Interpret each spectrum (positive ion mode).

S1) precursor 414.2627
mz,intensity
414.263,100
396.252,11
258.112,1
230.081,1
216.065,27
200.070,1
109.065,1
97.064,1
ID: C25H36NO4+; most likely C25H35NO4 as [M+H]+. No structure assigned. Estimated probability 0.99. Retention time: 32.3 min.
Candidates for C25H35NO4 [M+H]+, with the chance of each: CCC(C)CC(C)CCC1CCCC(c2c(O)c(-c3ccc(O)cc3)c[nH]c2=O)O1, p=0.21; CCC(C)CC(C)CCC1CCCC(c2c(O)c(-c3ccccc3)cn(O)c2=O)O1 (in silico), p=0.04; not listed, p=0.75
Peak formulas, by exact mass: m/z 109.065 C7H9O+; m/z 216.065 C12H10NO3+ loss of C13H26O; m/z 230.081 C13H12NO3+ loss of C12H24O; m/z 396.252 C25H34NO3+ loss of H2O; m/z 414.263 C25H36NO4+ (precursor)

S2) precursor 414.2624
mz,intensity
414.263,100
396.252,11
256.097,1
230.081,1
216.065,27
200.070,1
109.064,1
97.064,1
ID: C25H36NO4+; most likely C25H35NO4 as [M+H]+. No structure assigned. Estimated probability 0.99. Retention time: 32.5 min.
Candidates for C25H35NO4 [M+H]+, with the chance of each: CCC(C)CC(C)CCC1CCCC(c2c(O)c(-c3ccc(O)cc3)c[nH]c2=O)O1, p=0.21; CCC(C)CC(C)CCC1CCCC(c2c(O)c(-c3ccccc3)cn(O)c2=O)O1 (in silico), p=0.04; not listed, p=0.75
Peak formulas, by exact mass: m/z 109.064 C7H9O+; m/z 216.065 C12H10NO3+ loss of C13H26O; m/z 230.081 C13H12NO3+ loss of C12H24O; m/z 396.252 C25H34NO3+ loss of H2O; m/z 414.263 C25H36NO4+ (precursor)

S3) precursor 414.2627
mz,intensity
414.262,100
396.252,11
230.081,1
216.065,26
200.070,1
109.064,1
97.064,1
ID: C25H36NO4+; most likely C25H35NO4 as [M+H]+. No structure assigned. Estimated probability 0.99. Retention time: 32.6 min.
Candidates for C25H35NO4 [M+H]+, with the chance of each: CCC(C)CC(C)CCC1CCCC(c2c(O)c(-c3ccc(O)cc3)c[nH]c2=O)O1, p=0.21; CCC(C)CC(C)CCC1CCCC(c2c(O)c(-c3ccccc3)cn(O)c2=O)O1 (in silico), p=0.04; not listed, p=0.75
Peak formulas, by exact mass: m/z 97.064 C6H9O+; m/z 216.065 C12H10NO3+ loss of C13H26O; m/z 396.252 C25H34NO3+ loss of H2O; m/z 414.262 C25H36NO4+ (precursor)

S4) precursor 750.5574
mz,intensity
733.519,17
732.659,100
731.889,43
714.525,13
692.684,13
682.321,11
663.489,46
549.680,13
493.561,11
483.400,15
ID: No confident match or formula. Retention time: 32.8 min.

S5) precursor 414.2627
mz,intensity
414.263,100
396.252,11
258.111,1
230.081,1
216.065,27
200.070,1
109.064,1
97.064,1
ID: C25H36NO4+; most likely C25H35NO4 as [M+H]+. No structure assigned. Estimated probability 0.99. Retention time: 32.8 min.
Candidates for C25H35NO4 [M+H]+, with the chance of each: CCC(C)CC(C)CCC1CCCC(c2c(O)c(-c3ccc(O)cc3)c[nH]c2=O)O1, p=0.21; CCC(C)CC(C)CCC1CCCC(c2c(O)c(-c3ccccc3)cn(O)c2=O)O1 (in silico), p=0.04; not listed, p=0.75
Peak formulas, by exact mass: m/z 109.064 C7H9O+; m/z 216.065 C12H10NO3+ loss of C13H26O; m/z 230.081 C13H12NO3+ loss of C12H24O; m/z 396.252 C25H34NO3+ loss of H2O; m/z 414.263 C25H36NO4+ (precursor)

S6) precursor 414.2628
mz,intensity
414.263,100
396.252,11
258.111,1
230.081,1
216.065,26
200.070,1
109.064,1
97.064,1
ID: C25H36NO4+; most likely C25H35NO4 as [M+H]+. No structure assigned. Estimated probability 0.99. Retention time: 33.0 min.
Candidates for C25H35NO4 [M+H]+, with the chance of each: CCC(C)CC(C)CCC1CCCC(c2c(O)c(-c3ccc(O)cc3)c[nH]c2=O)O1, p=0.21; CCC(C)CC(C)CCC1CCCC(c2c(O)c(-c3ccccc3)cn(O)c2=O)O1 (in silico), p=0.04; not listed, p=0.75
Peak formulas, by exact mass: m/z 109.064 C7H9O+; m/z 216.065 C12H10NO3+ loss of C13H26O; m/z 230.081 C13H12NO3+ loss of C12H24O; m/z 396.252 C25H34NO3+ loss of H2O; m/z 414.263 C25H36NO4+ (precursor)

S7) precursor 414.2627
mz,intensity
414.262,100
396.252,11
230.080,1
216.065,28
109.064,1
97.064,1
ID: C25H36NO4+; most likely C25H35NO4 as [M+H]+. No structure assigned. Estimated probability 0.99. Retention time: 33.2 min.
Candidates for C25H35NO4 [M+H]+, with the chance of each: CCC(C)CC(C)CCC1CCCC(c2c(O)c(-c3ccc(O)cc3)c[nH]c2=O)O1, p=0.21; CCC(C)CC(C)CCC1CCCC(c2c(O)c(-c3ccccc3)cn(O)c2=O)O1 (in silico), p=0.04; not listed, p=0.75
Peak formulas, by exact mass: m/z 216.065 C12H10NO3+ loss of C13H26O; m/z 230.080 C13H12NO3+ loss of C12H24O; m/z 396.252 C25H34NO3+ loss of H2O; m/z 414.262 C25H36NO4+ (precursor)

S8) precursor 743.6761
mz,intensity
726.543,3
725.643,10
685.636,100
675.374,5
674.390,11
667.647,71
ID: Ion formula C49H88N2NaO+; adduct and structure open. Estimated probability 0.92. Retention time: 33.2 min.

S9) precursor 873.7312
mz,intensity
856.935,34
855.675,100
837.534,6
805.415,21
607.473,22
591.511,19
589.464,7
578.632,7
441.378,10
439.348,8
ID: Unassigned. Retention time: 33.3 min.

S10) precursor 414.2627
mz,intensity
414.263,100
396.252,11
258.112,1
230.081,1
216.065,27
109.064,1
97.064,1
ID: C25H36NO4+; most likely C25H35NO4 as [M+H]+. No structure assigned. Estimated probability 0.99. Retention time: 33.4 min.
Candidates for C25H35NO4 [M+H]+, with the chance of each: CCC(C)CC(C)CCC1CCCC(c2c(O)c(-c3ccc(O)cc3)c[nH]c2=O)O1, p=0.21; CCC(C)CC(C)CCC1CCCC(c2c(O)c(-c3ccccc3)cn(O)c2=O)O1 (in silico), p=0.04; not listed, p=0.75
Peak formulas, by exact mass: m/z 216.065 C12H10NO3+ loss of C13H26O; m/z 396.252 C25H34NO3+ loss of H2O; m/z 414.263 C25H36NO4+ (precursor)

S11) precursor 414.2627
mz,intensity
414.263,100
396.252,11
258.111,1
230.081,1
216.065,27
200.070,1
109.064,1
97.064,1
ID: C25H36NO4+; most likely C25H35NO4 as [M+H]+. No structure assigned. Estimated probability 0.99. Retention time: 33.7 min.
Candidates for C25H35NO4 [M+H]+, with the chance of each: CCC(C)CC(C)CCC1CCCC(c2c(O)c(-c3ccc(O)cc3)c[nH]c2=O)O1, p=0.21; CCC(C)CC(C)CCC1CCCC(c2c(O)c(-c3ccccc3)cn(O)c2=O)O1 (in silico), p=0.04; not listed, p=0.75
Peak formulas, by exact mass: m/z 216.065 C12H10NO3+ loss of C13H26O; m/z 230.081 C13H12NO3+ loss of C12H24O; m/z 396.252 C25H34NO3+ loss of H2O; m/z 414.263 C25H36NO4+ (precursor)

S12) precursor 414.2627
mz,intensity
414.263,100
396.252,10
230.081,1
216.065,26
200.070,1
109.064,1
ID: C25H36NO4+; most likely C25H35NO4 as [M+H]+. No structure assigned. Estimated probability 0.99. Retention time: 33.9 min.
Candidates for C25H35NO4 [M+H]+, with the chance of each: CCC(C)CC(C)CCC1CCCC(c2c(O)c(-c3ccc(O)cc3)c[nH]c2=O)O1, p=0.21; CCC(C)CC(C)CCC1CCCC(c2c(O)c(-c3ccccc3)cn(O)c2=O)O1 (in silico), p=0.04; not listed, p=0.75
Peak formulas, by exact mass: m/z 216.065 C12H10NO3+ loss of C13H26O; m/z 230.081 C13H12NO3+ loss of C12H24O; m/z 396.252 C25H34NO3+ loss of H2O; m/z 414.263 C25H36NO4+ (precursor)

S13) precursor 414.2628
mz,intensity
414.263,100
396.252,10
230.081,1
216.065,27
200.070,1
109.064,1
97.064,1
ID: C25H36NO4+; most likely C25H35NO4 as [M+H]+. No structure assigned. Estimated probability 0.99. Retention time: 34.0 min.
Candidates for C25H35NO4 [M+H]+, with the chance of each: CCC(C)CC(C)CCC1CCCC(c2c(O)c(-c3ccc(O)cc3)c[nH]c2=O)O1, p=0.21; CCC(C)CC(C)CCC1CCCC(c2c(O)c(-c3ccccc3)cn(O)c2=O)O1 (in silico), p=0.04; not listed, p=0.75
Peak formulas, by exact mass: m/z 216.065 C12H10NO3+ loss of C13H26O; m/z 230.081 C13H12NO3+ loss of C12H24O; m/z 396.252 C25H34NO3+ loss of H2O; m/z 414.263 C25H36NO4+ (precursor)

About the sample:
Source given for the study: soil microbial community
Mass spectrometer: LTQ Orbitrap Velos Pro
Preparation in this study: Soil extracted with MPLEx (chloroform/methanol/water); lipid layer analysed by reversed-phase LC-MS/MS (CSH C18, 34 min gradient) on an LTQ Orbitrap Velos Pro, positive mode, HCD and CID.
Material: arid grassland soil
Method: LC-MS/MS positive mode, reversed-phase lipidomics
Time: 30 min after wet-up
Treatment: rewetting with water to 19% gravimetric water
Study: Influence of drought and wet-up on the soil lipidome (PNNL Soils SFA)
Tags: soil lipidomics, drought, wet-up
